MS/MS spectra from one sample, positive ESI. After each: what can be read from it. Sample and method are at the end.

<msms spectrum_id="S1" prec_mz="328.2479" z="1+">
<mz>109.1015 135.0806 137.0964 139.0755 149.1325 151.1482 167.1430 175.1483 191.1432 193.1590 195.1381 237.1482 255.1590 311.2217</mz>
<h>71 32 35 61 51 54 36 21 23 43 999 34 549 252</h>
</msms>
The ion is C18H34NO4+. RT = 10.6 min.
Fragment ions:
311.2217 C18H31O4+
255.1590 C14H23O4+
195.1381 C12H19O2+
193.1590 C13H21O+
151.1482 C11H19+
149.1325 C11H17+
139.0755 C8H11O2+
109.1015 C8H13+

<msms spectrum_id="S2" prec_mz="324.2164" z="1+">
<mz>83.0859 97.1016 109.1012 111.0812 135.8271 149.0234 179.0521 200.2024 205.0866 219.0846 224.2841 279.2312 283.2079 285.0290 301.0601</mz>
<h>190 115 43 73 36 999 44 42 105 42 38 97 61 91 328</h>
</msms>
The ion is C18H30NO4+. Class: Benzene and substituted derivatives. RT = 10.7 min.
Fragment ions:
149.0234 C8H5O3+
111.0812 C7H11O+
109.1012 C8H13+
97.1016 C7H13+
83.0859 C6H11+

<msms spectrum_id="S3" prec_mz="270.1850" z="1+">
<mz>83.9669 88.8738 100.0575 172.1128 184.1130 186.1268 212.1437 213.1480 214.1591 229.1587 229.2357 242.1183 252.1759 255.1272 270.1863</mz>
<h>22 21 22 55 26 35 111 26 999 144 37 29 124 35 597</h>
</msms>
Likely formula C18H23NO ([M+H]+, ion C18H24NO+). Class: Indoles and derivatives. RT = 10.7 min.
Fragment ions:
270.1863 C18H24NO+ (precursor)
252.1759 C18H22N+
229.1587 C16H21O+
214.1591 C15H20N+
212.1437 C15H18N+
172.1128 C12H14N+

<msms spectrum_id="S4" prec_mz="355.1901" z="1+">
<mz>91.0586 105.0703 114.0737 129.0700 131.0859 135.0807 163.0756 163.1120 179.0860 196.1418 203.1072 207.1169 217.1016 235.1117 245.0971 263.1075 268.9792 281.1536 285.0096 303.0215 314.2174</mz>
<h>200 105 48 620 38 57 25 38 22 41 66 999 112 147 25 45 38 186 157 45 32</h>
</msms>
Likely formula C22H26O4 ([M+H]+, ion C22H27O4+). RT = 10.7 min.
Fragment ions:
281.1536 C19H21O2+
235.1117 C17H15O+
207.1169 C16H15+
203.1072 C13H15O2+
135.0807 C9H11O+
129.0700 C10H9+
105.0703 C8H9+
Structure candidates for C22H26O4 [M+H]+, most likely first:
CCOC(=O)C(CCC(C(=O)OCC)c1ccccc1)c1ccccc1 (in silico), p=0.10
not listed, p=0.90

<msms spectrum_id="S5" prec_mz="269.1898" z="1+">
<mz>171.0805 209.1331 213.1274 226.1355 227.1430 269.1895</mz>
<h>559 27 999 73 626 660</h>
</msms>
The ion is C19H25O+. RT = 10.8 min.
Fragment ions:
269.1895 C19H25O+ (precursor)
227.1430 C16H19O+
213.1274 C15H17O+
171.0805 C12H11O+

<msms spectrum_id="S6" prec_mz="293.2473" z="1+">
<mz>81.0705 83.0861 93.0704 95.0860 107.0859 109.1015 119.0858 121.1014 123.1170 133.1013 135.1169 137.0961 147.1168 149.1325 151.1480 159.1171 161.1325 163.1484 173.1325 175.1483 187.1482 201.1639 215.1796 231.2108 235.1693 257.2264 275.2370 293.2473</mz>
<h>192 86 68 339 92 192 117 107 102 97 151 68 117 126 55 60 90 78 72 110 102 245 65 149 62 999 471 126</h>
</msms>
Likely formula C19H32O2 ([M+H]+, ion C19H33O2+). RT = 10.8 min.
Fragment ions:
293.2473 C19H33O2+ (precursor)
275.2370 C19H31O+
257.2264 C19H29+
235.1693 C15H23O2+
231.2108 C17H27+
215.1796 C16H23+
175.1483 C13H19+
163.1484 C12H19+
161.1325 C12H17+
159.1171 C12H15+
151.1480 C11H19+
149.1325 C11H17+
147.1168 C11H15+
137.0961 C9H13O+
135.1169 C10H15+
133.1013 C10H13+
123.1170 C9H15+
121.1014 C9H13+
119.0858 C9H11+
109.1015 C8H13+
107.0859 C8H11+
95.0860 C7H11+
93.0704 C7H9+
83.0861 C6H11+
81.0705 C6H9+

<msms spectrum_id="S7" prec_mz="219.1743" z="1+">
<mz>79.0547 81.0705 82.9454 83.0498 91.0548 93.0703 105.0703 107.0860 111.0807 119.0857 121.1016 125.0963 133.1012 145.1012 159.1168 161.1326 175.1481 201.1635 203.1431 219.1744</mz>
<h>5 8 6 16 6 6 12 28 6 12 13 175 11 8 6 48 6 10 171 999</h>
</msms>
The ion is C15H23O+. RT = 10.9 min.
Fragment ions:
219.1744 C15H23O+ (precursor)
203.1431 C14H19O+
201.1635 C15H21+
161.1326 C12H17+
145.1012 C11H13+
133.1012 C10H13+
125.0963 C8H13O+
121.1016 C9H13+
119.0857 C9H11+
107.0860 C8H11+
105.0703 C8H9+
83.0498 C5H7O+
81.0705 C6H9+

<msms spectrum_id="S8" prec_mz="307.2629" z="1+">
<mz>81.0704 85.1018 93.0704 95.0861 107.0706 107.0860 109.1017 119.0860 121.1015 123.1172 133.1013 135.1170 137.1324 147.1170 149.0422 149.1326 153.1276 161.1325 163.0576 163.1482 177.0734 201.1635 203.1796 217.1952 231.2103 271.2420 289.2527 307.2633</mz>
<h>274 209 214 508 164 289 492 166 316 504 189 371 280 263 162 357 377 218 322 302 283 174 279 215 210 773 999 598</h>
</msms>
The ion is C20H35O2+. RT = 11.0 min.
Fragment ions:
307.2633 C20H35O2+ (precursor)
289.2527 C20H33O+
271.2420 C20H31+
231.2103 C17H27+
217.1952 C16H25+
203.1796 C15H23+
163.1482 C12H19+
161.1325 C12H17+
153.1276 C10H17O+
149.1326 C11H17+
147.1170 C11H15+
137.1324 C10H17+
135.1170 C10H15+
133.1013 C10H13+
123.1172 C9H15+
121.1015 C9H13+
119.0860 C9H11+
109.1017 C8H13+
107.0860 C8H11+
95.0861 C7H11+
93.0704 C7H9+
85.1018 C6H13+
81.0704 C6H9+

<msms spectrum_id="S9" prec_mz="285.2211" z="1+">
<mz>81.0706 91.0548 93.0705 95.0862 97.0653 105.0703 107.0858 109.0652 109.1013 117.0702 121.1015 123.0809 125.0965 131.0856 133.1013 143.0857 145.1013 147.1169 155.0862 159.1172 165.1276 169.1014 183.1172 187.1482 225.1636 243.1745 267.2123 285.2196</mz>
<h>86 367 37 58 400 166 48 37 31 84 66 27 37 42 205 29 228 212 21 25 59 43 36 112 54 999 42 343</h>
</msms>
The ion is C20H29O+. Class: Prenol lipids. RT = 11.0 min.
Fragment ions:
285.2196 C20H29O+ (precursor)
243.1745 C17H23O+
225.1636 C17H21+
187.1482 C14H19+
169.1014 C13H13+
165.1276 C11H17O+
147.1169 C11H15+
145.1013 C11H13+
133.1013 C10H13+
131.0856 C10H11+
121.1015 C9H13+
117.0702 C9H9+
107.0858 C8H11+
105.0703 C8H9+
97.0653 C6H9O+
95.0862 C7H11+
91.0548 C7H7+
81.0706 C6H9+

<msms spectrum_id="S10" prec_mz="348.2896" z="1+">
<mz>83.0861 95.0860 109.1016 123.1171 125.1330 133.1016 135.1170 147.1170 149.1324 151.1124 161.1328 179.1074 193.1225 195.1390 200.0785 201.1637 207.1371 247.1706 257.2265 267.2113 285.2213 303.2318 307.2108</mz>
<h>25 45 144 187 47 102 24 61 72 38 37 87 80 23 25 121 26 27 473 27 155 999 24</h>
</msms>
The ion is C22H38NO2+. Class: Prenol lipids. RT = 11.0 min.
Fragment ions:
303.2318 C20H31O2+
285.2213 C20H29O+
257.2265 C19H29+
201.1637 C15H21+
193.1225 C12H17O2+
179.1074 C11H15O2+
149.1324 C11H17+
147.1170 C11H15+
133.1016 C10H13+
125.1330 C9H17+
123.1171 C9H15+
109.1016 C8H13+
95.0860 C7H11+

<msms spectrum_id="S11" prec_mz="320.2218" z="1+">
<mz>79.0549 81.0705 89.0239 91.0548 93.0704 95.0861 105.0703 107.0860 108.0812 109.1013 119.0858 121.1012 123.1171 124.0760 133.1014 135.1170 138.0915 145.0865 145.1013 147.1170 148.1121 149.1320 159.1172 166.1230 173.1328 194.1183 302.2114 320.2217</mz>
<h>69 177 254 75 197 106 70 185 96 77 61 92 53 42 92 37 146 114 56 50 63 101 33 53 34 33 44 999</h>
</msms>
The ion is C19H30NO3+. RT = 11.1 min.
Fragment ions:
320.2217 C19H30NO3+ (precursor)
302.2114 C19H28NO2+
194.1183 C11H16NO2+
173.1328 C13H17+
166.1230 C10H16NO+
159.1172 C12H15+
149.1320 C11H17+
148.1121 C10H14N+
147.1170 C11H15+
145.1013 C11H13+
145.0865 C7H13O3+
138.0915 C8H12NO+
135.1170 C10H15+
133.1014 C10H13+
124.0760 C7H10NO+
123.1171 C9H15+
121.1012 C9H13+
119.0858 C9H11+
109.1013 C8H13+
108.0812 C7H10N+
107.0860 C8H11+
105.0703 C8H9+
95.0861 C7H11+
93.0704 C7H9+
91.0548 C7H7+
89.0239 C3H5O3+
81.0705 C6H9+
79.0549 C6H7+

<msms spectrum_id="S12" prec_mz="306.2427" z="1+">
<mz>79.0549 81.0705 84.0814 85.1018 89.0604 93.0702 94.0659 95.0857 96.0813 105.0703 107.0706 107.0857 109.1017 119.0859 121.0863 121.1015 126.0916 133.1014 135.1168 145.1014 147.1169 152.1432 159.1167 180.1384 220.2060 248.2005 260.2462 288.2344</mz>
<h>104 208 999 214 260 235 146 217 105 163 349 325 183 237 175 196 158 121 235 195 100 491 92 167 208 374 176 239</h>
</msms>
The ion is C19H32NO2+. RT = 11.2 min.
Fragment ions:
248.2005 C16H26NO+
220.2060 C15H26N+
180.1384 C11H18NO+
159.1167 C12H15+
152.1432 C10H18N+
147.1169 C11H15+
145.1014 C11H13+
135.1168 C10H15+
133.1014 C10H13+
126.0916 C7H12NO+
121.1015 C9H13+
119.0859 C9H11+
109.1017 C8H13+
107.0857 C8H11+
105.0703 C8H9+
96.0813 C6H10N+
95.0857 C7H11+
94.0659 C6H8N+
93.0702 C7H9+
85.1018 C6H13+
84.0814 C5H10N+
81.0705 C6H9+
79.0549 C6H7+

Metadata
Source given for the study: environmental samples
Acquired on: Q Exactive
Sample: setting: surface seawater, pier; material: seawater dissolved organic matter; method: acidic mobile phase
Project: 2D-DOM I
